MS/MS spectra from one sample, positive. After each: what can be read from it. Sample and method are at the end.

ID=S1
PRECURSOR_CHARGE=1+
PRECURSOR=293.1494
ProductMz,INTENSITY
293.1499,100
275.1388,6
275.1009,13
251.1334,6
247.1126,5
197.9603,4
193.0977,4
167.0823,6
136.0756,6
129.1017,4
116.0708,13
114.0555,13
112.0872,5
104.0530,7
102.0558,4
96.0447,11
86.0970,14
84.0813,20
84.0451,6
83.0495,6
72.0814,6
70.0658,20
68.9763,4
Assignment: Ion formula C15H21N2O4+; adduct and structure open. Likely class: Carboxylic acids and derivatives. (p = 0.99). RT = 0.8 min.
Structure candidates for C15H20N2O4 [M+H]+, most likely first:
  O=C(O)C1CCCN1C(=O)CCCCn1ccccc1=O 0.16
  other 0.84
Assigned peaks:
  m/z 293.1499 C15H21N2O4+ precursor
  m/z 275.1388 C15H19N2O3+ loss of H2O
  m/z 193.0977 C10H13N2O2+
  m/z 167.0823 C8H11N2O2+
  m/z 136.0756 C8H10NO+
  m/z 129.1017 C6H13N2O+
  m/z 116.0708 C5H10NO2+
  m/z 114.0555 C5H8NO2+
  m/z 102.0558 C4H8NO2+
  m/z 96.0447 C5H6NO+
  m/z 86.0970 C5H12N+
  m/z 84.0813 C5H10N+
  m/z 84.0451 C4H6NO+
  m/z 83.0495 C5H7O+
  m/z 72.0814 C4H10N+
  m/z 70.0658 C4H8N+

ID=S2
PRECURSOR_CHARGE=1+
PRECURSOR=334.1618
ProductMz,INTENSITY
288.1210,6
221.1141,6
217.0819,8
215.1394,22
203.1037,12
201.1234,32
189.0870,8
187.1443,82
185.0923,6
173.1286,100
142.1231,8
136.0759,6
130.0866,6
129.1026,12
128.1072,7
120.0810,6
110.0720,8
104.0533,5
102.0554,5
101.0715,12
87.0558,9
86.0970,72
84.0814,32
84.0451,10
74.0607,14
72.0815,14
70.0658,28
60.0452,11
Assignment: C13H24N3O7+; most likely C13H23N3O7 as [M+H]+. No structure assigned. (p = 0.98). RT = 0.5 min.
Assigned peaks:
  m/z 221.1141 C8H17N2O5+
  m/z 217.0819 C8H13N2O5+
  m/z 215.1394 C10H19N2O3+
  m/z 203.1037 C8H15N2O4+
  m/z 201.1234 C9H17N2O3+
  m/z 189.0870 C7H13N2O4+
  m/z 187.1443 C9H19N2O2+
  m/z 185.0923 C8H13N2O3+
  m/z 173.1286 C8H17N2O2+
  m/z 142.1231 C8H16NO+
  m/z 136.0759 C8H10NO+
  m/z 130.0866 C6H12NO2+
  m/z 129.1026 C6H13N2O+
  m/z 128.1072 C7H14NO+
  m/z 120.0810 C8H10N+
  m/z 110.0720 C5H8N3+
  m/z 102.0554 C4H8NO2+
  m/z 101.0715 C4H9N2O+
  m/z 87.0558 C3H7N2O+
  m/z 86.0970 C5H12N+
  m/z 84.0814 C5H10N+
  m/z 84.0451 C4H6NO+
  m/z 74.0607 C3H8NO+
  m/z 72.0815 C4H10N+
  m/z 70.0658 C4H8N+
  m/z 60.0452 C2H6NO+

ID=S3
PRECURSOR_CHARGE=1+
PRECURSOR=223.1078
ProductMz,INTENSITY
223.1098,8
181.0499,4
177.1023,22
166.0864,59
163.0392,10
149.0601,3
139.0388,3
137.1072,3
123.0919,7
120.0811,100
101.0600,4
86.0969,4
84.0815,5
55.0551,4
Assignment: Ion formula C11H15N2O3+; adduct and structure open. Likely class: Carboxylic acids and derivatives. (p = 1.00). RT = 0.8 min.
Assigned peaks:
  m/z 223.1098 C11H15N2O3+ precursor
  m/z 177.1023 C10H13N2O+ loss of CH2O2
  m/z 166.0864 C9H12NO2+ loss of C2H3NO
  m/z 163.0392 C9H7O3+ loss of C2H8N2
  m/z 123.0919 C7H11N2+
  m/z 120.0811 C8H10N+
  m/z 86.0969 C5H12N+
  m/z 84.0815 C5H10N+
  m/z 55.0551 C4H7+

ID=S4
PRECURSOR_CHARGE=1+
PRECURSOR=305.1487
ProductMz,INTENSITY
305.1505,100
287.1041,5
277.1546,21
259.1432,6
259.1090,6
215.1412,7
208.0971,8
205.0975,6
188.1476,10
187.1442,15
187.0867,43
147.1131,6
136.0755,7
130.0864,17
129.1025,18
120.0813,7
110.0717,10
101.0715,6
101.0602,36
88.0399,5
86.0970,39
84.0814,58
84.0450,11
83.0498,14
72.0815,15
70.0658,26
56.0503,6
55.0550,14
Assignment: Ion formula C16H21N2O4+; adduct and structure open. (p = 0.98). RT = 0.6 min.
Assigned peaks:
  m/z 305.1505 C16H21N2O4+ precursor
  m/z 277.1546 C15H21N2O3+ loss of CO
  m/z 259.1090 C14H15N2O3+ loss of C2H6O
  m/z 208.0971 C11H14NO3+ loss of C5H7NO
  m/z 205.0975 C11H13N2O2+
  m/z 187.0867 C11H11N2O+
  m/z 147.1131 C6H15N2O2+
  m/z 136.0755 C8H10NO+
  m/z 130.0864 C6H12NO2+
  m/z 129.1025 C6H13N2O+
  m/z 120.0813 C8H10N+
  m/z 101.0715 C4H9N2O+
  m/z 101.0602 C5H9O2+
  m/z 88.0399 C3H6NO2+
  m/z 86.0970 C5H12N+
  m/z 84.0814 C5H10N+
  m/z 84.0450 C4H6NO+
  m/z 83.0498 C5H7O+
  m/z 72.0815 C4H10N+
  m/z 70.0658 C4H8N+
  m/z 56.0503 C3H6N+
  m/z 55.0550 C4H7+

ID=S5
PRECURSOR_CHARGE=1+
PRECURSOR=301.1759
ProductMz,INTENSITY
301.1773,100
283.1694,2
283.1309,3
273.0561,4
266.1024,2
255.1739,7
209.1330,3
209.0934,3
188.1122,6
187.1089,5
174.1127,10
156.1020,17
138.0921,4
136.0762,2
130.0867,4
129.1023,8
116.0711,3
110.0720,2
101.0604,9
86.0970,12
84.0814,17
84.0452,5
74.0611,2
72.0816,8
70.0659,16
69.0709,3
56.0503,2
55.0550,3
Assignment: C14H25N2O5+; most likely C14H24N2O5 as [M+H]+. No structure assigned. (p = 0.76). RT = 0.6 min.
Structure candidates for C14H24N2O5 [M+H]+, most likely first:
  CC(C)C(C(=O)O)N1CCC(NC(=O)OC(C)(C)C)C1=O 0.10
  other 0.90
Assigned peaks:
  m/z 301.1773 C14H25N2O5+ precursor
  m/z 187.1089 C8H15N2O3+
  m/z 174.1127 C8H16NO3+
  m/z 156.1020 C8H14NO2+
  m/z 138.0921 C8H12NO+
  m/z 136.0762 C8H10NO+
  m/z 130.0867 C6H12NO2+
  m/z 129.1023 C6H13N2O+
  m/z 116.0711 C5H10NO2+
  m/z 101.0604 C5H9O2+
  m/z 86.0970 C5H12N+
  m/z 84.0814 C5H10N+
  m/z 84.0452 C4H6NO+
  m/z 74.0611 C3H8NO+
  m/z 72.0816 C4H10N+
  m/z 70.0659 C4H8N+
  m/z 69.0709 C5H9+
  m/z 56.0503 C3H6N+
  m/z 55.0550 C4H7+

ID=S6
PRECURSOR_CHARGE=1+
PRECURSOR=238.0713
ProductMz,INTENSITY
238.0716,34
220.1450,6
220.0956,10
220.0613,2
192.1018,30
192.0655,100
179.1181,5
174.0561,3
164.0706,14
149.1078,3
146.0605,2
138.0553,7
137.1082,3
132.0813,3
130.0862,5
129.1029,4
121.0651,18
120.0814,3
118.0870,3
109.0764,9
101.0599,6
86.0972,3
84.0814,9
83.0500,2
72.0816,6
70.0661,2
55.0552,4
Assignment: C11H12NO5+; most likely C11H11NO5 as [M+H]+. No structure assigned. (p = 0.96). RT = 0.6 min.
Assigned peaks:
  m/z 238.0716 C11H12NO5+ precursor
  m/z 192.0655 C10H10NO3+ loss of CH2O2
  m/z 164.0706 C9H10NO2+ loss of C2H2O3
  m/z 138.0553 C7H8NO2+
  m/z 121.0651 C8H9O+
  m/z 101.0599 C5H9O2+
  m/z 55.0552 C4H7+

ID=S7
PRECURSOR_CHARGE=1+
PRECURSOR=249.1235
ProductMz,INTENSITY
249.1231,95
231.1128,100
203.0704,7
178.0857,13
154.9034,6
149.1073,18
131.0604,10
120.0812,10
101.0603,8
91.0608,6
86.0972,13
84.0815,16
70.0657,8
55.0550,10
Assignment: Tentative composition C13H17N2O3+. (p = 0.76). RT = 1.0 min.
Assigned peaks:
  m/z 249.1231 C13H17N2O3+ precursor
  m/z 231.1128 C13H15N2O2+ loss of H2O
  m/z 203.0704 C12H11O3+ loss of CH6N2
  m/z 178.0857 C10H12NO2+ loss of C3H5NO
  m/z 149.1073 C9H13N2+
  m/z 131.0604 C8H7N2+
  m/z 120.0812 C8H10N+
  m/z 101.0603 C5H9O2+
  m/z 86.0972 C5H12N+
  m/z 84.0815 C5H10N+
  m/z 70.0657 C4H8N+
  m/z 55.0550 C4H7+

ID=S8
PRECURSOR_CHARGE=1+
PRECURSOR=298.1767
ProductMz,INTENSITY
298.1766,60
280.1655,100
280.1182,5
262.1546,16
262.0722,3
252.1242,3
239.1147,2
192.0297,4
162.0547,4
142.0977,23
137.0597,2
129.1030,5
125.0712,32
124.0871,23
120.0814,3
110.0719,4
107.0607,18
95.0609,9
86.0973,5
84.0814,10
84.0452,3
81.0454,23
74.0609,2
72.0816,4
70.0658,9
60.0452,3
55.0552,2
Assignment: C14H24N3O4+; most likely C14H23N3O4 as [M+H]+. No structure assigned. Likely class: Fatty Acyls. (p = 0.91). RT = 0.6 min.
Structure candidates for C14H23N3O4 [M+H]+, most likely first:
  O=C(O)CCCCCCC(=O)NC(CO)Cc1cnc[nH]1 (in silico) 0.20
  other 0.80
Assigned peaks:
  m/z 298.1766 C14H24N3O4+ precursor
  m/z 280.1655 C14H22N3O3+ loss of H2O
  m/z 262.1546 C14H20N3O2+ loss of 2 H2O
  m/z 142.0977 C6H12N3O+
  m/z 129.1030 C6H13N2O+
  m/z 125.0712 C6H9N2O+
  m/z 124.0871 C6H10N3+
  m/z 107.0607 C6H7N2+
  m/z 95.0609 C5H7N2+
  m/z 86.0973 C5H12N+
  m/z 84.0814 C5H10N+
  m/z 81.0454 C4H5N2+
  m/z 70.0658 C4H8N+

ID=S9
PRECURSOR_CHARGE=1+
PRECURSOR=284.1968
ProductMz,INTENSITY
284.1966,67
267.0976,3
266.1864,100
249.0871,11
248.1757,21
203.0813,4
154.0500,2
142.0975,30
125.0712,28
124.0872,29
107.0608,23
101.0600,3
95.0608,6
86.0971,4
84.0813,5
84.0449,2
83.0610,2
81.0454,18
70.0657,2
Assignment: C14H26N3O3+; most likely C14H25N3O3 as [M+H]+. No structure assigned. (p = 0.98). RT = 0.7 min.
Structure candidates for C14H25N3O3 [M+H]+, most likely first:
  CCCCCC(O)CC(=O)NC(CO)Cc1cnc[nH]1 (in silico) 0.07
  CCC(O)CCCCC(=O)NC(CO)Cc1cnc[nH]1 (in silico) 0.03
  O=C(CCCCCCCO)NC(CO)Cc1cnc[nH]1 (in silico) 0.03
  other 0.87
Assigned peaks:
  m/z 284.1966 C14H26N3O3+ precursor
  m/z 266.1864 C14H24N3O2+ loss of H2O
  m/z 248.1757 C14H22N3O+ loss of 2 H2O
  m/z 142.0975 C6H12N3O+
  m/z 125.0712 C6H9N2O+
  m/z 124.0872 C6H10N3+
  m/z 107.0608 C6H7N2+
  m/z 95.0608 C5H7N2+
  m/z 84.0813 C5H10N+
  m/z 81.0454 C4H5N2+

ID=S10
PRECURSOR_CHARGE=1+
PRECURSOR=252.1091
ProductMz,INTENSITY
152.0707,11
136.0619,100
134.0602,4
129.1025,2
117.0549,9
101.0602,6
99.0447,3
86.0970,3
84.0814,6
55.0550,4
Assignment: Formula C10H13N5O3, ion [M+H]+. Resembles Deoxyadenosine (Nc1ncnc2c1ncn2C1CC(O)C(CO)O1) but not peak for peak; possibly an isomer. Compound class: Nucleosides, nucleotides, and analogues > Purine nucleosides. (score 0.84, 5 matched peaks). RT = 0.4 min.
Assigned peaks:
  m/z 136.0619 C5H6N5+
  m/z 117.0549 C5H9O3+
  m/z 99.0447 C5H7O2+

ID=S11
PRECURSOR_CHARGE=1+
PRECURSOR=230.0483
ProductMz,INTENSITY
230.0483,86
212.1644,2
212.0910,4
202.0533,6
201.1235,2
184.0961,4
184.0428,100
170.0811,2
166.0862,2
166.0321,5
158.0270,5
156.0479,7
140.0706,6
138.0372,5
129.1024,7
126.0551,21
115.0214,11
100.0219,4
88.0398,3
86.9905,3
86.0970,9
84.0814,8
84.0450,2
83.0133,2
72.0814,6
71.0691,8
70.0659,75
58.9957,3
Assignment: C9H12NO4S+; most likely C9H11NO4S as [M+H]+. No structure assigned. Likely class: Carboxylic acids and derivatives. (p = 0.78). RT = 0.6 min.
Structure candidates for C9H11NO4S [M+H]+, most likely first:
  CC1=C(C)C(=O)N(C(CS)C(=O)O)C1=O (in silico) 0.07
  CC1=C(O)C(=O)C2(C)SCC(C(=O)O)N12 0.05
  other 0.88
Assigned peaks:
  m/z 230.0483 C9H12NO4S+ precursor
  m/z 202.0533 C8H12NO3S+ loss of CO
  m/z 184.0428 C8H10NO2S+ loss of CH2O2
  m/z 166.0321 C8H8NOS+ loss of CH2O2 + H2O
  m/z 158.0270 C6H8NO2S+ loss of C3H4O2
  m/z 156.0479 C7H10NOS+ loss of C2H2O3
  m/z 140.0706 C7H10NO2+ loss of C2H2O2S
  m/z 138.0372 C7H8NS+ loss of C2H4O4
  m/z 126.0551 C6H8NO2+
  m/z 115.0214 C5H7OS+
  m/z 84.0814 C5H10N+
  m/z 70.0659 C4H8N+

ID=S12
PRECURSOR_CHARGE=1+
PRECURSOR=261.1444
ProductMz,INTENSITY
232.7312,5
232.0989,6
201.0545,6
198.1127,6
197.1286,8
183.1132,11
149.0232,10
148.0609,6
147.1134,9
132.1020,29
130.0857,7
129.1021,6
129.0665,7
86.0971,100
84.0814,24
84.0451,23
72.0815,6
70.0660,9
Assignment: C11H21N2O5+; most likely C11H20N2O5 as [M+H]+. No structure assigned. Likely class: Carboxylic acids and derivatives. (p = 0.99). RT = 0.9 min.
Assigned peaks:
  m/z 198.1127 C10H16NO3+ loss of CH5NO2
  m/z 197.1286 C10H17N2O2+ loss of CH2O2 + H2O
  m/z 183.1132 C9H15N2O2+ loss of C2H6O3
  m/z 148.0609 C5H10NO4+
  m/z 147.1134 C6H15N2O2+
  m/z 132.1020 C6H14NO2+
  m/z 130.0857 C6H12NO2+
  m/z 129.1021 C6H13N2O+
  m/z 129.0665 C5H9N2O2+
  m/z 86.0971 C5H12N+
  m/z 84.0814 C5H10N+
  m/z 84.0451 C4H6NO+
  m/z 72.0815 C4H10N+
  m/z 70.0660 C4H8N+

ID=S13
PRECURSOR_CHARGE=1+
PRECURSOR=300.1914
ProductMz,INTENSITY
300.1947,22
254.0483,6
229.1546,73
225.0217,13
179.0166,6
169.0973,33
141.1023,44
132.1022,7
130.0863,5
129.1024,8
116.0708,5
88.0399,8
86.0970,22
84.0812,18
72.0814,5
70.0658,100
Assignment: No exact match. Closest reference: diprotin A, CCC(C)C(N)C(=O)N1CCCC1C(=O)NC(C(=O)O)C(C)CC ([M+H]+ 342.2387), shifted by -42.0470 (-C3H6). (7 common, 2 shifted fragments) So [M+H]+ of C14H25N3O4. Treat the relationship as a lead only. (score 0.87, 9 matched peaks). RT = 1.0 min.
Assigned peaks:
  m/z 300.1947 C14H26N3O4+ precursor
  m/z 229.1546 C11H21N2O3+ loss of C3H5NO
  m/z 169.0973 C8H13N2O2+
  m/z 141.1023 C7H13N2O+
  m/z 132.1022 C6H14NO2+
  m/z 129.1024 C6H13N2O+
  m/z 116.0708 C5H10NO2+
  m/z 86.0970 C5H12N+
  m/z 84.0812 C5H10N+
  m/z 72.0814 C4H10N+
  m/z 70.0658 C4H8N+

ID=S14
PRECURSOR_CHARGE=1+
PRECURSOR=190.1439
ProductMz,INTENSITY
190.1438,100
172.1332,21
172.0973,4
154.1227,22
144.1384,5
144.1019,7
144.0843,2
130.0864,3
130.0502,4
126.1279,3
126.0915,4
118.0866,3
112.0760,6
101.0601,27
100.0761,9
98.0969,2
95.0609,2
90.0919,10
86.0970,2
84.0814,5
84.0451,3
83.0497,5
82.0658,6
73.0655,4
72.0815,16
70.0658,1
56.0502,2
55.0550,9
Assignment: C9H20NO3+; most likely C9H19NO3 as [M+H]+. No structure assigned. (p = 0.99). RT = 0.4 min.
Structure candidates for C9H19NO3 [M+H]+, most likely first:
  CC(O)C(C)NCCCCC(=O)O (in silico) 0.08
  5-(4-hydroxybutylamino)pentanoic acid, O=C(O)CCCCNCCCCO 0.07
  other 0.85
Assigned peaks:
  m/z 190.1438 C9H20NO3+ precursor
  m/z 172.1332 C9H18NO2+ loss of H2O
  m/z 154.1227 C9H16NO+ loss of 2 H2O
  m/z 144.1384 C8H18NO+ loss of CH2O2
  m/z 144.1019 C7H14NO2+ loss of C2H6O
  m/z 130.0864 C6H12NO2+ loss of C3H8O
  m/z 126.1279 C8H16N+ loss of CH2O2 + H2O
  m/z 126.0915 C7H12NO+ loss of C2H8O2
  m/z 118.0866 C5H12NO2+ loss of C4H8O
  m/z 112.0760 C6H10NO+ loss of C3H10O2
  m/z 101.0601 C5H9O2+ loss of C4H11NO
  m/z 100.0761 C5H10NO+ loss of C4H10O2
  m/z 98.0969 C6H12N+ loss of C3H8O3
  m/z 90.0919 C4H12NO+
  m/z 86.0970 C5H12N+
  m/z 84.0814 C5H10N+
  m/z 84.0451 C4H6NO+
  m/z 83.0497 C5H7O+
  m/z 82.0658 C5H8N+
  m/z 73.0655 C4H9O+
  m/z 72.0815 C4H10N+
  m/z 70.0658 C4H8N+
  m/z 56.0502 C3H6N+
  m/z 55.0550 C4H7+

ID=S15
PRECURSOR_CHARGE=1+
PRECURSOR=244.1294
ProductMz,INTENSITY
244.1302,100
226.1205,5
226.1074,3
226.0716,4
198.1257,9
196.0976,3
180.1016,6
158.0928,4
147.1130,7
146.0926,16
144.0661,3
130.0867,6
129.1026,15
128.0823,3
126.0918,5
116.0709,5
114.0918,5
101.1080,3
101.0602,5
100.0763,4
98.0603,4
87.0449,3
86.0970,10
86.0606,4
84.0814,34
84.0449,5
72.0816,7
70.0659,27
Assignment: Tentative composition C10H18N3O4+. (p = 0.83). RT = 0.5 min.
Assigned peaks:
  m/z 244.1302 C10H18N3O4+ precursor
  m/z 158.0928 C6H12N3O2+ loss of C4H6O2
  m/z 147.1130 C6H15N2O2+ loss of C4H3NO2
  m/z 146.0926 C5H12N3O2+ loss of C5H6O2
  m/z 144.0661 C6H10NO3+
  m/z 130.0867 C6H12NO2+
  m/z 129.1026 C6H13N2O+
  m/z 128.0823 C5H10N3O+
  m/z 126.0918 C7H12NO+
  m/z 116.0709 C5H10NO2+
  m/z 114.0918 C6H12NO+
  m/z 101.1080 C5H13N2+
  m/z 101.0602 C5H9O2+
  m/z 100.0763 C5H10NO+
  m/z 98.0603 C5H8NO+
  m/z 87.0449 C4H7O2+
  m/z 86.0970 C5H12N+
  m/z 86.0606 C4H8NO+
  m/z 84.0814 C5H10N+
  m/z 84.0449 C4H6NO+
  m/z 72.0816 C4H10N+
  m/z 70.0659 C4H8N+

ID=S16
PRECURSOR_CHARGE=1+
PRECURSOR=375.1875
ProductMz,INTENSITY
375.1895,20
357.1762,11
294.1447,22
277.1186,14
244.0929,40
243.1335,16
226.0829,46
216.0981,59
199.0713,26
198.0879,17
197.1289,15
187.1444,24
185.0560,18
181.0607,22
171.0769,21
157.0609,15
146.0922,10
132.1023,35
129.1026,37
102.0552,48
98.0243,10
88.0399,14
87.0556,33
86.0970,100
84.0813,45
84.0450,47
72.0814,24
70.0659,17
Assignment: C15H27N4O7+; most likely C15H26N4O7 as [M+H]+. No structure assigned. (p = 0.97). RT = 0.7 min.
Structure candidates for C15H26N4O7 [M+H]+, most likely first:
  Asn-Glu-Ile, CCC(C)C(NC(=O)C(CCC(=O)O)NC(=O)C(N)CC(N)=O)C(=O)O 0.09
  Asn-Glu-Leu, CC(C)CC(NC(=O)C(CCC(=O)O)NC(=O)C(N)CC(N)=O)C(=O)O 0.06
  other 0.85
Assigned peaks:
  m/z 375.1895 C15H27N4O7+ precursor
  m/z 357.1762 C15H25N4O6+ loss of H2O
  m/z 294.1447 C14H20N3O4+ loss of CH7NO3
  m/z 277.1186 C14H17N2O4+ loss of CH10N2O3
  m/z 244.0929 C9H14N3O5+
  m/z 243.1335 C11H19N2O4+
  m/z 226.0829 C9H12N3O4+
  m/z 216.0981 C8H14N3O4+
  m/z 199.0713 C8H11N2O4+
  m/z 198.0879 C8H12N3O3+
  m/z 197.1289 C10H17N2O2+
  m/z 187.1444 C9H19N2O2+
  m/z 185.0560 C7H9N2O4+
  m/z 181.0607 C8H9N2O3+
  m/z 171.0769 C7H11N2O3+
  m/z 157.0609 C6H9N2O3+
  m/z 146.0922 C5H12N3O2+
  m/z 132.1023 C6H14NO2+
  m/z 129.1026 C6H13N2O+
  m/z 102.0552 C4H8NO2+
  m/z 98.0243 C4H4NO2+
  m/z 88.0399 C3H6NO2+
  m/z 87.0556 C3H7N2O+
  m/z 86.0970 C5H12N+
  m/z 84.0813 C5H10N+
  m/z 84.0450 C4H6NO+
  m/z 72.0814 C4H10N+
  m/z 70.0659 C4H8N+

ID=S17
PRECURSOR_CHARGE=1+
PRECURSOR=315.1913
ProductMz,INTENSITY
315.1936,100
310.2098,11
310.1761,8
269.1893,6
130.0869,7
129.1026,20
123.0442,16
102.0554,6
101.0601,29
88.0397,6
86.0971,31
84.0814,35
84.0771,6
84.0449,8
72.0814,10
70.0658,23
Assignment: Tentative composition C15H27N2O5+. (p = 0.78). RT = 1.0 min.
Assigned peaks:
  m/z 315.1936 C15H27N2O5+ precursor
  m/z 130.0869 C6H12NO2+
  m/z 129.1026 C6H13N2O+
  m/z 123.0442 C7H7O2+
  m/z 102.0554 C4H8NO2+
  m/z 101.0601 C5H9O2+
  m/z 88.0397 C3H6NO2+
  m/z 86.0971 C5H12N+
  m/z 84.0814 C5H10N+
  m/z 84.0449 C4H6NO+
  m/z 72.0814 C4H10N+
  m/z 70.0658 C4H8N+

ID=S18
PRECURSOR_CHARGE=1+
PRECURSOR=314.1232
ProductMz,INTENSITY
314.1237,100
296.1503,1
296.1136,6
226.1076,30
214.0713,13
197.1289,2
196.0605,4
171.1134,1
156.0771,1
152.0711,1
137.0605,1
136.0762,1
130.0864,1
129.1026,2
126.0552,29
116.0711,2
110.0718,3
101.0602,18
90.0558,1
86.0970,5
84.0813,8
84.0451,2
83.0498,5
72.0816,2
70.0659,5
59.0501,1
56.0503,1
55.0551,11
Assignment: Ion formula C14H20NO7+; adduct and structure open. (p = 0.99). RT = 0.5 min.
Assigned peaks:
  m/z 314.1237 C14H20NO7+ precursor
  m/z 296.1136 C14H18NO6+ loss of H2O
  m/z 226.1076 C11H16NO4+ loss of C3H4O3
  m/z 214.0713 C9H12NO5+
  m/z 196.0605 C9H10NO4+
  m/z 152.0711 C8H10NO2+
  m/z 137.0605 C8H9O2+
  m/z 136.0762 C8H10NO+
  m/z 130.0864 C6H12NO2+
  m/z 126.0552 C6H8NO2+
  m/z 116.0711 C5H10NO2+
  m/z 101.0602 C5H9O2+
  m/z 90.0558 C3H8NO2+
  m/z 86.0970 C5H12N+
  m/z 84.0813 C5H10N+
  m/z 84.0451 C4H6NO+
  m/z 83.0498 C5H7O+
  m/z 72.0816 C4H10N+
  m/z 70.0659 C4H8N+
  m/z 56.0503 C3H6N+
  m/z 55.0551 C4H7+

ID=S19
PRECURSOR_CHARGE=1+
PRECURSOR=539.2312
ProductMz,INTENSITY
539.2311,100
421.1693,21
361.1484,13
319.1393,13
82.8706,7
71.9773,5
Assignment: Not annotated. RT = 0.9 min

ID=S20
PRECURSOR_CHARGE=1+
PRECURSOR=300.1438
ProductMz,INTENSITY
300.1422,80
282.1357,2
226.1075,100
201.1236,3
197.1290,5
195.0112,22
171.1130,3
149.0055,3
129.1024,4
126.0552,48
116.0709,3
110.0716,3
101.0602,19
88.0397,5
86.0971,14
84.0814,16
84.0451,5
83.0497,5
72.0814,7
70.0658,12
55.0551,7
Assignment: No annotation. RT = 0.5 min

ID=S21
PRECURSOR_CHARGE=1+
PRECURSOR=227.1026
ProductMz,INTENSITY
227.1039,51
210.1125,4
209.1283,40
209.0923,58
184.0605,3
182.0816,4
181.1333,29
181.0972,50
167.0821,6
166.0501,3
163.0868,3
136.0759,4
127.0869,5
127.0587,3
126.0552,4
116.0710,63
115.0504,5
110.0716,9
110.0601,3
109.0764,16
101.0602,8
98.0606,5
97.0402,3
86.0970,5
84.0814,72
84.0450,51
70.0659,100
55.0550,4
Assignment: Ion formula C10H15N2O4+; adduct and structure open. Likely class: Carboxylic acids and derivatives. (p = 1.00). RT = 0.5 min.
Assigned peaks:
  m/z 227.1039 C10H15N2O4+ precursor
  m/z 209.0923 C10H13N2O3+ loss of H2O
  m/z 181.0972 C9H13N2O2+ loss of CH2O2
  m/z 167.0821 C8H11N2O2+ loss of C2H4O2
  m/z 127.0869 C6H11N2O+
  m/z 116.0710 C5H10NO2+
  m/z 115.0504 C4H7N2O2+
  m/z 109.0764 C6H9N2+
  m/z 101.0602 C5H9O2+
  m/z 98.0606 C5H8NO+
  m/z 86.0970 C5H12N+
  m/z 84.0814 C5H10N+
  m/z 84.0450 C4H6NO+
  m/z 70.0659 C4H8N+
  m/z 55.0550 C4H7+

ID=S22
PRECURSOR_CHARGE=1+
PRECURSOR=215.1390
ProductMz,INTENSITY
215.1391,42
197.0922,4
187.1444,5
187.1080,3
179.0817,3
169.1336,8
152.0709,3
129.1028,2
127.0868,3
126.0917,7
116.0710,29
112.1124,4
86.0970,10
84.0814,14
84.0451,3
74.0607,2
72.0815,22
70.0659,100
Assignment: C10H19N2O3+; most likely C10H18N2O3 as [M+H]+. No structure assigned. Likely class: Carboxylic acids and derivatives. (p = 0.96). RT = 0.4 min.
Structure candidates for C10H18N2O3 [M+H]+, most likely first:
  H-Pro-Val-OH, CC(C)C(NC(=O)C1CCCN1)C(=O)O 0.16
  other 0.84
Assigned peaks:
  m/z 215.1391 C10H19N2O3+ precursor
  m/z 187.1444 C9H19N2O2+ loss of CO
  m/z 169.1336 C9H17N2O+ loss of CH2O2
  m/z 126.0917 C7H12NO+ loss of C3H7NO2
  m/z 116.0710 C5H10NO2+ loss of C5H9NO
  m/z 86.0970 C5H12N+
  m/z 84.0814 C5H10N+
  m/z 72.0815 C4H10N+
  m/z 70.0659 C4H8N+

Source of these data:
Organism or sample type: Homo sapiens
Acquired on: Q Exactive
Study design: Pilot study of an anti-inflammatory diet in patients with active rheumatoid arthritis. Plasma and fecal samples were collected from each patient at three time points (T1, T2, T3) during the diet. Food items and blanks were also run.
Sample: time: visit T2; method: C18 reverse phase, ESI positive, Q Exactive; material: feces; extract: methanol-water (1:1); treatment: anti-inflammatory diet; clinical group: rheumatoid arthritis
Project: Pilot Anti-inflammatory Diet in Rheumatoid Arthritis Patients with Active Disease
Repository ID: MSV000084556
